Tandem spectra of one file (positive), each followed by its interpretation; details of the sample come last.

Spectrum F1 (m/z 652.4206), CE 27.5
69.0705:57[C5H9+] 81.0703:96[C6H9+] 91.0547:183[C7H7+] 93.0702:88[C7H9+] 95.0858:156[C7H11+] 105.0701:75[C8H9+] 107.0858:170[C8H11+] 109.1015:63[C8H13+] 119.0492:382[C8H7O+] 119.0856:305[C9H11+] 121.1010:107[C9H13+] 131.0854:66[C10H11+] 133.1009:126[C10H13+] 135.1167:75[C10H15+] 145.1008:138[C11H13+] 147.0439:999[C9H7O2+] 147.1167:53[C11H15+] 157.1012:69[C12H13+] 159.1167:102[C12H15+] 161.1324:53[C12H17+] 171.1169:57[C13H15+] 173.1320:83[C13H17+] 185.1321:74[C14H17+] 189.1635:77[C14H21+] 199.1478:72[C15H19+] 407.3351:33 435.3246:173[C30H43O2+] 453.3391:97
Identity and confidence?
Ion C39H58NO7+, likely [M+NH4]+ of C39H54O7; structure open. Likely class: Prenol lipids.

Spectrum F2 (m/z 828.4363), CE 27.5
67.0549:270[C5H7+] 69.0342:642[C4H5O+] 69.0706:122[C5H9+] 79.0548:143[C6H7+] 81.0340:111[C5H5O+] 81.0704:96[C6H9+] 85.0289:672[C4H5O2+] 87.0445:170[C4H7O2+] 93.0703:102[C7H9+] 95.0495:537[C6H7O+] 95.0858:97[C7H11+] 97.0287:338[C5H5O2+] 97.0651:666[C6H9O+] 107.0857:124[C8H11+] 113.0599:999[C6H9O2+] 115.0390:142[C5H7O3+] 119.0856:135[C9H11+] 121.1012:131[C9H13+] 127.0388:122[C6H7O3+] 133.0495:96[C5H9O4+] 133.1011:116[C10H13+] 145.0494:152[C6H9O4+] 145.1012:97[C11H13+] 175.1476:127[C13H19+] 275.1117:170 355.2254:121 373.2365:307[C23H33O4+] 451.3202:115[C30H43O3+]
Which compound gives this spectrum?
Ion C41H66NO16+, likely [M+NH4]+ of C41H62O16; structure open.

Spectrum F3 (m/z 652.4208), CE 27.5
79.0547:220[C6H7+] 81.0704:470[C6H9+] 91.0545:276[C7H7+] 93.0703:525[C7H9+] 95.0859:616[C7H11+] 105.0702:346[C8H9+] 107.0857:662[C8H11+] 109.1013:300[C8H13+] 119.0490:458[C8H7O+] 119.0854:477[C9H11+] 121.1010:474[C9H13+] 131.0851:301[C10H11+] 133.1012:422[C10H13+] 135.1167:455[C10H15+] 145.1007:283[C11H13+] 147.0439:999[C9H7O2+] 147.1166:328[C11H15+] 157.1008:236[C12H13+] 159.1166:280[C12H15+] 161.1318:297[C12H17+] 163.1479:263[C12H19+] 173.1327:211[C13H17+] 175.1475:280[C13H19+] 185.1319:391[C14H17+] 199.1479:322[C15H19+] 425.3396:240 453.3360:771[C30H45O3+] 471.3462:458[C30H47O4+]
Annotation?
Ion C39H58NO7+, likely [M+NH4]+ of C39H54O7; structure open.

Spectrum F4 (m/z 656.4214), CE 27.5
55.0550:194[C4H7+] 57.0706:204[C4H9+] 67.0549:336[C5H7+] 69.0341:237[C4H5O+] 69.0705:504[C5H9+] 79.0547:211[C6H7+] 81.0703:952[C6H9+] 83.0860:269[C6H11+] 85.0289:211[C4H5O2+] 93.0702:486[C7H9+] 95.0858:999[C7H11+] 97.0287:182[C5H5O2+] 105.0701:269[C8H9+] 107.0857:435[C8H11+] 109.1014:549[C8H13+] 119.0855:214[C9H11+] 121.1012:362[C9H13+] 123.1168:461[C9H15+] 133.1010:255[C10H13+] 135.1167:264[C10H15+] 147.1165:268[C11H15+] 149.1323:202[C11H17+] 161.1323:160[C12H17+] 273.2570:367[C20H33+] 291.2675:375[C20H35O+] 309.2782:393[C20H37O2+] 327.2888:174[C20H39O3+] 345.2992:175[C20H41O4+]
What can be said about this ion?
Ion C31H62NO13+, likely [M+NH4]+ of C31H58O13; structure open.

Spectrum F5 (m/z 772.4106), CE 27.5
57.0706:83[C4H9+] 59.0498:71[C3H7O+] 67.0549:325[C5H7+] 69.0341:302[C4H5O+] 71.0498:224[C4H7O+] 81.0704:133[C6H9+] 85.0290:235[C4H5O2+] 85.0652:235[C5H9O+] 87.0444:73[C4H7O2+] 93.0703:87[C7H9+] 95.0494:321[C6H7O+] 95.0857:76[C7H11+] 97.0287:74[C5H5O2+] 97.0649:93[C6H9O+] 105.0702:84[C8H9+] 107.0856:102[C8H11+] 113.0598:999[C6H9O2+] 121.1013:76[C9H13+] 145.0858:191[C7H13O3+] 157.1014:72[C12H13+] 163.0388:117[C9H7O3+] 227.1793:75[C17H23+] 335.2003:121[C23H27O2+] 353.2104:312[C23H29O3+] 371.2201:167 413.2296:75 431.2422:609[C25H35O6+] 449.2527:97[C25H37O7+]
Which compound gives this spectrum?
Ion C38H62NO15+, likely [M+NH4]+ of C38H58O15; structure open.
Chance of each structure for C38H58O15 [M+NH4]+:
COC1CC(OC2CCC3(C)C4CCC5(C)C(C6=CC(=O)OC6)C(OC(C)=O)CC5(O)C4CCC3(O)C2)OC(C)C1OC1OC(CO)C(O)C(O)C1O (in silico), p=0.05
COC1CC(OC2CCC3(C)C(CCC4C3CCC3(C)C4(O)CC(OC(C)=O)C3(O)C3=CC(=O)OC3)C2)OC(C)C1OC1OC(CO)C(O)C(O)C1O (in silico), p=0.03
COC1CC(OC2CCC3(C)C(CCC45OC46CCC(C(=CC(=O)O)CO)C6(C)CCC35)C2OC(C)=O)OC(C)C1OC1OC(CO)C(O)C(O)C1O (in silico), p=0.03
not listed, p=0.89

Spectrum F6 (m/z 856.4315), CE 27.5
61.0291:97[C2H5O2+] 67.0549:218[C5H7+] 69.0341:392[C4H5O+] 71.0497:158[C4H7O+] 73.0289:34[C3H5O2+] 79.0547:24[C6H7+] 81.0339:110[C5H5O+] 81.0702:24 83.0495:28[C5H7O+] 85.0289:985[C4H5O2+] 85.0652:143[C5H9O+] 87.0445:68[C4H7O2+] 91.0392:46[C3H7O3+] 95.0494:517[C6H7O+] 97.0286:313[C5H5O2+] 97.0650:66[C6H9O+] 99.0442:47[C5H7O2+] 109.0286:97[C6H5O2+] 113.0598:999[C6H9O2+] 127.0388:225[C6H7O3+] 145.0494:267[C6H9O4+] 145.0857:191[C7H13O3+] 163.0598:95[C6H11O5+] 189.0754:28 257.1013:59[C12H17O6+] 275.1123:41 325.1121:132 371.2206:440
Annotation?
Dehydroadynerigenin beta-neritrioside, C42H62O17, [M+NH4]+, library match (level 2). SMILES O1CC(C2=CCC34OC35CCC3CC(OC6CC(OC)C(OC7OC(COC8OC(CO)C(O)C(O)C8O)C(O)C(O)C7O)C(C)O6)CCC3(C)C5CCC24C)=CC1=O Ambiguous: COC1CC(OC2CCC3(C)C(CCC45OC46C=CC(=C4COC(=O)C4)C6(C)CCC35)C2)OC(C)C1OC1OC(COC2OC(CO)C(O)C(O)C2O)C(O)C(O)C1O fits too.

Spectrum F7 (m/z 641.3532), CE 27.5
61.0291:104[C2H5O2+] 69.0341:248[C4H5O+] 81.0339:113[C5H5O+] 81.0703:256[C6H9+] 83.0496:106[C5H7O+] 85.0288:999[C4H5O2+] 93.0702:156[C7H9+] 95.0858:252[C7H11+] 97.0287:295[C5H5O2+] 97.0650:981[C6H9O+] 105.0700:122[C8H9+] 107.0857:190[C8H11+] 109.0286:114[C6H5O2+] 109.0649:844[C7H9O+] 109.1013:185[C8H13+] 119.0855:135[C9H11+] 121.1011:150[C9H13+] 123.0804:175[C8H11O+] 127.0389:209[C6H7O3+] 133.1010:135[C10H13+] 145.0493:234[C6H9O4+] 149.0959:159[C10H13O+] 149.1323:196[C11H17+] 173.1323:116[C13H17+] 281.2257:244[C21H29+] 299.2362:832[C21H31O+] 317.2468:846[C21H33O2+] 479.2990:516[C27H43O7+]
Best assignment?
Ion C33H53O12+, likely [M+H]+ of C33H52O12; structure open.

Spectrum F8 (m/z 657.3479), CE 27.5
57.0343:83[C3H5O+] 61.0291:103[C2H5O2+] 67.0549:84[C5H7+] 69.0341:260[C4H5O+] 81.0340:108[C5H5O+] 81.0703:289[C6H9+] 85.0288:999[C4H5O2+] 93.0701:101[C7H9+] 95.0858:170[C7H11+] 97.0286:331[C5H5O2+] 105.0701:127[C8H9+] 107.0857:118[C8H11+] 109.0286:125[C6H5O2+] 109.1013:139[C8H13+] 119.0854:125[C9H11+] 127.0389:206[C6H7O3+] 137.0959:92[C9H13O+] 145.0493:223[C6H9O4+] 145.1009:212[C11H13+] 157.1009:102[C12H13+] 159.1167:126[C12H15+] 171.1166:91[C13H15+] 223.1476:86[C17H19+] 279.2099:226 297.2206:499[C21H29O+] 315.2309:419 333.2421:92[C21H33O3+] 657.3436:182[C33H53O13+ precursor]
What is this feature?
The ion is C33H53O13+.

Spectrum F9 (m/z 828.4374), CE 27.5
59.0499:159[C3H7O+] 67.0549:273[C5H7+] 69.0341:755[C4H5O+] 71.0497:148[C4H7O+] 81.0339:77[C5H5O+] 81.0704:83[C6H9+] 85.0289:828[C4H5O2+] 85.0652:144[C5H9O+] 87.0445:383[C4H7O2+] 95.0495:502[C6H7O+] 95.0858:117[C7H11+] 97.0287:575[C5H5O2+] 97.0652:163[C6H9O+] 105.0703:97[C8H9+] 107.0855:93[C8H11+] 111.0442:106[C6H7O2+] 113.0599:999[C6H9O2+] 115.0390:435[C5H7O3+] 119.0857:97[C9H11+] 127.0389:115[C6H7O3+] 133.0494:260[C5H9O4+] 145.0497:145[C6H9O4+] 145.0858:261[C7H13O3+] 175.1477:111[C13H19+] 191.1427:161[C13H19O+] 373.2365:504[C23H33O4+] 423.3246:92[C29H43O2+] 441.3352:117[C29H45O3+]
Which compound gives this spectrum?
Ion C41H66NO16+, likely [M+NH4]+ of C41H62O16; structure open.

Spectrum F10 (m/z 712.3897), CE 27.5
57.0343:49[C3H5O+] 57.0707:56[C4H9+] 59.0499:74[C3H7O+] 67.0549:281[C5H7+] 69.0342:205[C4H5O+] 71.0498:197[C4H7O+] 79.0546:47[C6H7+] 81.0704:61[C6H9+] 85.0289:213[C4H5O2+] 85.0653:227[C5H9O+] 87.0444:103[C4H7O2+] 93.0701:56[C7H9+] 95.0495:348[C6H7O+] 95.0856:43[C7H11+] 97.0287:57[C5H5O2+] 97.0652:95[C6H9O+] 105.0701:51[C8H9+] 107.0857:42[C8H11+] 113.0599:999[C6H9O2+] 119.0853:43[C9H11+] 145.0858:181[C7H13O3+] 175.1477:55[C13H19+] 176.0826:57 207.1013:48[C12H15O3+] 335.1993:47 353.2095:42 373.2365:83[C23H33O4+] 389.2314:557[C23H33O5+]
Which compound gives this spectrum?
Ion C36H58NO13+, likely [M+NH4]+ of C36H54O13; structure open.

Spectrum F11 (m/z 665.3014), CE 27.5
57.0343:38 69.0341:144[C4H5O+] 79.0547:31 81.0703:66[C6H9+] 85.0289:93[C4H5O2+] 87.0445:51[C4H7O2+] 91.0546:40[C7H7+] 93.0702:32 95.0859:36 97.0287:113[C5H5O2+] 98.9757:30 105.0701:48[C8H9+] 107.0857:189[C8H11+] 109.0651:69[C7H9O+] 109.1014:61[C8H13+] 115.0390:50[C5H7O3+] 121.1012:145[C9H13+] 122.0726:29 133.0494:52[C5H9O4+] 133.1010:999[C10H13+] 135.0803:153[C9H11O+] 137.0959:644[C9H13O+] 149.1324:150[C11H17+] 151.1116:44[C10H15O+] 165.1271:50[C11H17O+] 173.1322:68[C13H17+] 191.1427:381[C13H19O+] 209.1533:366[C13H21O2+]
What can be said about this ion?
The ion is C30H49O16+.

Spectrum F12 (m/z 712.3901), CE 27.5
67.0549:188[C5H7+] 69.0341:999[C4H5O+] 71.0498:136[C4H7O+] 79.0547:64[C6H7+] 81.0340:63[C5H5O+] 81.0703:60[C6H9+] 85.0289:381[C4H5O2+] 85.0652:177[C5H9O+] 87.0444:71[C4H7O2+] 91.0545:57[C7H7+] 93.0703:65[C7H9+] 95.0495:289[C6H7O+] 97.0286:127[C5H5O2+] 97.0650:94[C6H9O+] 103.0546:64[C8H7+] 105.0700:83[C8H9+] 107.0864:61[C8H11+] 109.0288:61[C6H5O2+] 113.0599:509[C6H9O2+] 127.0384:73[C6H7O3+] 131.0490:176[C9H7O+] 145.0494:78[C6H9O4+] 145.0857:191[C7H13O3+] 221.0802:81[C12H13O4+] 335.1999:69[C23H27O2+] 353.2103:108[C23H29O3+] 371.2214:186[C23H31O4+] 389.2313:495[C23H33O5+]
What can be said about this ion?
Ion C36H58NO13+, likely [M+NH4]+ of C36H54O13; structure open.

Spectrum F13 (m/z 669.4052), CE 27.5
55.0550:248[C4H7+] 57.0707:246[C4H9+] 67.0549:358[C5H7+] 69.0705:517[C5H9+] 71.0861:143[C5H11+] 79.0547:258[C6H7+] 81.0704:992[C6H9+] 83.0496:151[C5H7O+] 83.0860:275[C6H11+] 85.0289:394[C4H5O2+] 91.0545:162[C7H7+] 93.0702:437[C7H9+] 95.0858:999[C7H11+] 97.1015:141[C7H13+] 105.0701:359[C8H9+] 107.0857:400[C8H11+] 109.1014:616[C8H13+] 119.0855:268[C9H11+] 121.1012:334[C9H13+] 123.1168:284[C9H15+] 133.1011:248[C10H13+] 135.1167:256[C10H15+] 147.1165:251[C11H15+] 149.1323:155[C11H17+] 273.2571:263[C20H33+] 291.2678:242[C20H35O+] 309.2777:324 327.2887:151[C20H39O3+]
What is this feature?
The ion is C32H61O14+.

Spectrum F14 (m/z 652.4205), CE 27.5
81.0704:154[C6H9+] 91.0546:187[C7H7+] 93.0702:160[C7H9+] 95.0858:214[C7H11+] 105.0701:173[C8H9+] 107.0857:209[C8H11+] 109.1014:140[C8H13+] 119.0492:376[C8H7O+] 119.0856:187[C9H11+] 121.1011:154[C9H13+] 131.0853:115[C10H11+] 133.1009:175[C10H13+] 135.1166:107[C10H15+] 145.1011:181[C11H13+] 147.0439:999[C9H7O2+] 147.1167:125[C11H15+] 159.1168:134[C12H15+] 161.1323:132[C12H17+] 171.1165:80[C13H15+] 173.1322:98[C13H17+] 175.1480:106[C13H19+] 187.1477:120[C14H19+] 201.1634:146[C15H21+] 215.1788:94[C16H23+] 407.3309:95[C29H43O+] 435.3252:215[C30H43O2+] 453.3351:230[C30H45O3+] 471.3463:119[C30H47O4+]
Annotation?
Ion C39H58NO7+, likely [M+NH4]+ of C39H54O7; structure open.

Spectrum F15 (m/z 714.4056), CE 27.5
59.0499:128[C3H7O+] 67.0549:238[C5H7+] 69.0342:259[C4H5O+] 71.0498:174[C4H7O+] 81.0704:85[C6H9+] 83.0496:88[C5H7O+] 85.0289:292[C4H5O2+] 85.0653:303[C5H9O+] 87.0445:247[C4H7O2+] 93.0702:86[C7H9+] 95.0494:362[C6H7O+] 95.0857:62[C7H11+] 97.0288:70[C5H5O2+] 97.0651:69[C6H9O+] 105.0701:68[C8H9+] 107.0858:64[C8H11+] 111.0443:65[C6H7O2+] 113.0599:999[C6H9O2+] 133.1009:62[C10H13+] 145.0859:207[C7H13O3+] 159.1166:67[C12H15+] 175.1477:120[C13H19+] 337.2152:91 355.2260:186[C23H31O3+] 357.2418:94[C23H33O3+] 373.2366:493[C23H33O4+] 375.2521:96[C23H35O4+] 391.2470:88[C23H35O5+]
What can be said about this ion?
Ion C36H60NO13+, likely [M+NH4]+ of C36H56O13; structure open.
Chance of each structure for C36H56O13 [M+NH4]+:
Periplocin, COC1CC(OC2CCC3(C)C4CCC5(C)C(C6=CC(=O)OC6)CCC5(O)C4CCC3(O)C2)OC(C)C1OC1OC(CO)C(O)C(O)C1O, p=0.17
COC1CC(OC2CCC3(C)C(CCC(=O)C3CCC3(C)C(O)CCC3C3=CC(=O)OC3)C2)OC(C)C1OC1OC(CO)C(O)C(O)C1O, p=0.05
not listed, p=0.78

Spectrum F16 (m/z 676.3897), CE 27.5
61.0292:78[C2H5O2+] 69.0341:184[C4H5O+] 81.0703:88[C6H9+] 85.0288:999[C4H5O2+] 85.0652:117[C5H9O+] 93.0702:82[C7H9+] 95.0858:114[C7H11+] 97.0286:257[C5H5O2+] 105.0700:86[C8H9+] 107.0858:137[C8H11+] 109.0285:106[C6H5O2+] 119.0855:93[C9H11+] 121.1012:82[C9H13+] 127.0388:194[C6H7O3+] 131.0853:90[C10H11+] 133.1009:97[C10H13+] 145.0493:261[C6H9O4+] 145.1011:145[C11H13+] 147.1165:116[C11H15+] 159.1165:140[C12H15+] 161.1321:115[C12H17+] 163.0597:126[C6H11O5+] 177.0545:76[C10H9O3+] 253.1948:84[C19H25+] 271.2050:99[C19H27O+] 281.2256:391[C21H29+] 299.2362:591[C21H31O+] 317.2467:645[C21H33O2+]
Annotation?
Ion C33H58NO13+, likely [M+NH4]+ of C33H54O13; structure open.

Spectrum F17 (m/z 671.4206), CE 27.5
55.0550:230[C4H7+] 57.0707:187[C4H9+] 67.0549:249[C5H7+] 69.0705:805[C5H9+] 71.0861:96[C5H11+] 79.0548:98[C6H7+] 81.0704:999[C6H9+] 83.0860:435[C6H11+] 85.0289:201[C4H5O2+] 93.0702:144[C7H9+] 95.0858:995[C7H11+] 97.1014:285[C7H13+] 99.0807:98[C6H11O+] 107.0858:167[C8H11+] 109.1014:681[C8H13+] 111.1170:214[C8H15+] 121.1012:131[C9H13+] 123.1168:425[C9H15+] 125.1325:117[C9H17+] 135.1167:114[C10H15+] 137.1323:214[C10H17+] 149.1323:148[C11H17+] 151.1479:129[C11H19+] 281.2832:278[C19H37O+] 293.2832:404[C20H37O+] 299.2941:173[C19H39O2+] 311.2938:199[C20H39O2+] 329.3041:206[C20H41O3+]
Which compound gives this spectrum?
The ion is C32H63O14+.

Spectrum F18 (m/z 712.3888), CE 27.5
55.0550:112[C4H7+] 57.0343:64[C3H5O+] 59.0499:80[C3H7O+] 67.0549:89[C5H7+] 69.0342:108[C4H5O+] 71.0497:109[C4H7O+] 81.0703:59[C6H9+] 83.0497:237[C5H7O+] 85.0289:670[C4H5O2+] 85.0652:408[C5H9O+] 87.0445:919[C4H7O2+] 93.0702:60[C7H9+] 95.0494:109[C6H7O+] 97.0288:60[C5H5O2+] 99.0442:87[C5H7O2+] 105.0701:68[C8H9+] 107.0857:62[C8H11+] 111.0442:258[C6H7O2+] 113.0599:194[C6H9O2+] 115.0756:62[C6H11O2+] 119.0856:51[C9H11+] 129.0544:144[C6H9O3+] 133.1008:54[C10H13+] 143.0701:117[C7H11O3+] 147.1169:48[C11H15+] 175.1479:141[C13H19+] 355.2252:112 373.2364:999[C23H33O4+]
Identity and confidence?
The ion is C36H58NO13+.

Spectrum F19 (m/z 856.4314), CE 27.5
61.0291:103[C2H5O2+] 67.0549:220[C5H7+] 69.0341:402[C4H5O+] 71.0497:157[C4H7O+] 73.0289:46[C3H5O2+] 79.0547:35[C6H7+] 81.0340:100[C5H5O+] 83.0498:32[C5H7O+] 85.0288:999[C4H5O2+] 85.0652:137[C5H9O+] 87.0444:59[C4H7O2+] 91.0393:49[C3H7O3+] 95.0494:546[C6H7O+] 97.0287:296[C5H5O2+] 97.0651:82[C6H9O+] 99.0443:53[C5H7O2+] 109.0286:98[C6H5O2+] 113.0598:942[C6H9O2+] 127.0389:199[C6H7O3+] 145.0494:286[C6H9O4+] 145.0857:187[C7H13O3+] 163.0599:108[C6H11O5+] 175.0751:59[C11H11O2+] 189.0756:27 257.1012:64 275.1118:36 325.1124:126 371.2207:399[C23H31O4+]
Best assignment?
[M+NH4]+ of Dehydroadynerigenin beta-neritrioside (C42H62O17); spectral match. COC1CC(OC2CCC3(C)C(CCC45OC46CC=C(C4=CC(=O)OC4)C6(C)CCC35)C2)OC(C)C1OC1OC(COC2OC(CO)C(O)C(O)C2O)C(O)C(O)C1O Alternative with the same formula: COC1CC(OC2CCC3(C)C(CCC45OC46C=CC(=C4COC(=O)C4)C6(C)CCC35)C2)OC(C)C1OC1OC(COC2OC(CO)C(O)C(O)C2O)C(O)C(O)C1O.

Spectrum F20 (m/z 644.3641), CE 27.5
57.0343:153[C3H5O+] 69.0342:449[C4H5O+] 81.0703:171[C6H9+] 85.0288:318[C4H5O2+] 85.0653:118[C5H9O+] 87.0445:238[C4H7O2+] 93.0704:87[C7H9+] 95.0859:127[C7H11+] 97.0287:351[C5H5O2+] 105.0700:148[C8H9+] 107.0856:105[C8H11+] 109.1014:84[C8H13+] 115.0391:324[C5H7O3+] 131.0855:148[C10H11+] 133.0495:244[C5H9O4+] 133.1014:89[C10H13+] 145.1011:164[C11H13+] 147.1167:174[C11H15+] 155.0851:116[C12H11+] 157.1009:191[C12H13+] 159.1166:457[C12H15+] 171.1163:89[C13H15+] 173.1320:89[C13H17+] 209.1323:85[C16H17+] 223.1477:153[C17H19+] 279.2100:230[C21H27+] 297.2207:999[C21H29O+] 315.2310:150[C21H31O2+]
Annotation?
Ion C32H54NO12+, likely [M+NH4]+ of C32H50O12; structure open.

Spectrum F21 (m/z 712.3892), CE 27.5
55.0550:109[C4H7+] 67.0549:94[C5H7+] 69.0341:143[C4H5O+] 71.0496:94[C4H7O+] 81.0704:112[C6H9+] 83.0496:208[C5H7O+] 85.0288:470[C4H5O2+] 85.0652:289[C5H9O+] 87.0445:646[C4H7O2+] 93.0700:84[C7H9+] 95.0493:154[C6H7O+] 95.0860:98[C7H11+] 105.0700:122[C8H9+] 107.0859:154[C8H11+] 111.0441:156[C6H7O2+] 113.0598:277[C6H9O2+] 121.1013:94[C9H13+] 125.0596:129[C7H9O2+] 129.0544:103[C6H9O3+] 133.1012:81[C10H13+] 145.1013:89[C11H13+] 147.1171:80[C11H15+] 153.0543:136[C8H9O3+] 159.1169:90[C12H15+] 337.2150:163 355.2267:302[C23H31O3+] 373.2364:999[C23H33O4+] 533.3067:95
What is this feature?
Ion C36H58NO13+, likely [M+NH4]+ of C36H54O13; structure open.
Chance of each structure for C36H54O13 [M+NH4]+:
COC1C(O)C(OC2CCC3(C)C(CCC4C3CCC3(C)C(C5=CC(=O)OC5)=CCC43O)C2)OC(C)C1OC1OC(CO)C(O)C(O)C1O, p=0.14
COC1C(O)C(OC2CCC3(C)C(CCC45OC46CCC(C4=CC(=O)OC4)C6(C)CCC35)C2)OC(C)C1OC1OC(CO)C(O)C(O)C1O, p=0.04
COC1C(O)C(OC2CCC3(C)C(CCC45CCC(C6=CC(=O)OC6)C(C)(CCC43)C5=O)C2)OC(C)C1OC1OC(CO)C(O)C(O)C1O, p=0.04
not listed, p=0.78

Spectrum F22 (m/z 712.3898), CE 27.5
57.0342:46[C3H5O+] 57.0706:54[C4H9+] 59.0499:75[C3H7O+] 67.0549:251[C5H7+] 69.0341:193[C4H5O+] 71.0497:201[C4H7O+] 79.0547:36 85.0288:172[C4H5O2+] 85.0652:245[C5H9O+] 87.0445:61[C4H7O2+] 93.0702:35 95.0494:383[C6H7O+] 97.0286:46[C5H5O2+] 97.0651:87[C6H9O+] 105.0701:55[C8H9+] 107.0858:35 113.0598:999[C6H9O2+] 125.0595:37 131.0851:45[C10H11+] 145.0492:43[C6H9O4+] 145.0858:193[C7H13O3+] 145.1009:38 157.1009:39 159.1165:38 335.2004:84[C23H27O2+] 353.2099:189 371.2208:256[C23H31O4+] 389.2314:356[C23H33O5+]
Annotation?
Ion C36H58NO13+, likely [M+NH4]+ of C36H54O13; structure open.

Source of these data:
Species named by the depositors: Crataegus pinnatifida
Acquired on: Q Exactive
Project: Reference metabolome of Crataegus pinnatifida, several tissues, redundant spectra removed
